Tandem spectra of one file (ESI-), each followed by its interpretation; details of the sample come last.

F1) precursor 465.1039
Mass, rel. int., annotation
57.0344, 103, C3H5O-
59.0137, 44, C2H3O2-
71.0138, 56, C3H3O2-
73.0295, 599, C3H5O2-
83.0139, 378, C4H3O2-
99.0089, 360, C4H3O3-
127.0039, 896, C5H3O4-
142.9989, 73, C5H3O5-
189.0043, 999, C6H5O7-
-> Likely formula C21H22O12 ([M-H]-, ion C21H21O12-). Collision energy 27.5.

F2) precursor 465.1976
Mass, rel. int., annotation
59.0138, 999, C2H3O2-
61.9883, 308, 
73.0295, 143, C3H5O2-
99.0453, 142, C5H7O2-
125.0609, 216, C7H9O2-
127.0039, 240, C5H3O4-
189.0042, 283, C6H5O7-
191.0562, 162, C7H11O6-
243.1236, 356, C12H19O5-
465.1977, 826, C20H33O12- (precursor)
-> Composition C20H33O12-; not identified further. Collision energy 27.5.

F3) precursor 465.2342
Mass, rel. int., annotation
59.0138, 999, C2H3O2-
61.9883, 263, 
73.0295, 119, C3H5O2-
83.0139, 83, C4H3O2-
89.0245, 101, C3H5O3-
96.9603, 130, 
125.0247, 111, C6H5O3-
127.0039, 179, C5H3O4-
187.0248, 90, C7H7O6-
189.0042, 238, C6H5O7-
-> Composition C21H37O11-; not identified further. Collision energy 27.5.

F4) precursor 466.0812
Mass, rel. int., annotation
61.9883, 50, 
96.9602, 999, HO4S-
241.0023, 113, C6H9O8S-
466.0811, 620, C20H20NO10S- (precursor)
-> Level 4: C20H21NO10S | [M-H]-. Collision energy 27.5.

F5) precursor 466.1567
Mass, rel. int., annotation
59.0138, 124, C2H3O2-
61.9883, 999, 
96.9602, 86, 
127.0038, 41, C5H3O4-
189.0042, 55, C6H5O7-
191.0563, 75, C7H11O6-
197.1183, 80, C11H17O3-
241.1082, 298, C12H17O5-
403.1610, 129, 
-> Precursor ion composition C18H28NO13-; no structure assigned. Collision energy 27.5.

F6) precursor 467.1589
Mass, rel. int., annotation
96.9602, 591, HO4S-
191.0565, 37, C7H11O6-
467.1589, 999, C19H31O11S- (precursor)
-> Likely formula C19H32O11S ([M-H]-, ion C19H31O11S-). Collision energy 27.5.

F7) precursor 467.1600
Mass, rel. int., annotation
79.9574, 35, 
96.9602, 681, HO4S-
115.9209, 45, 
191.0562, 76, C7H11O6-
467.1589, 999, C19H31O11S- (precursor)
-> Likely formula C19H32O11S ([M-H]-, ion C19H31O11S-). Collision energy 27.5.

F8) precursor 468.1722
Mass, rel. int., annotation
59.0138, 598, C2H3O2-
61.9883, 592, 
71.0138, 70, C3H3O2-
139.1131, 137, C9H15O-
181.1236, 99, C11H17O2-
183.1027, 195, C10H15O3-
199.1338, 60, C11H19O3-
243.1237, 999, C12H19O5-
244.1273, 76, 
405.1766, 343, 
-> Formula only (level 4): ion C18H30NO13-; adduct uncertain. Collision energy 27.5.

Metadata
Source given for the study: Coriandrum sativum
Instrument: Q Exactive
Project: Reference metabolome of Coriandrum sativum, several tissues, redundant spectra removed
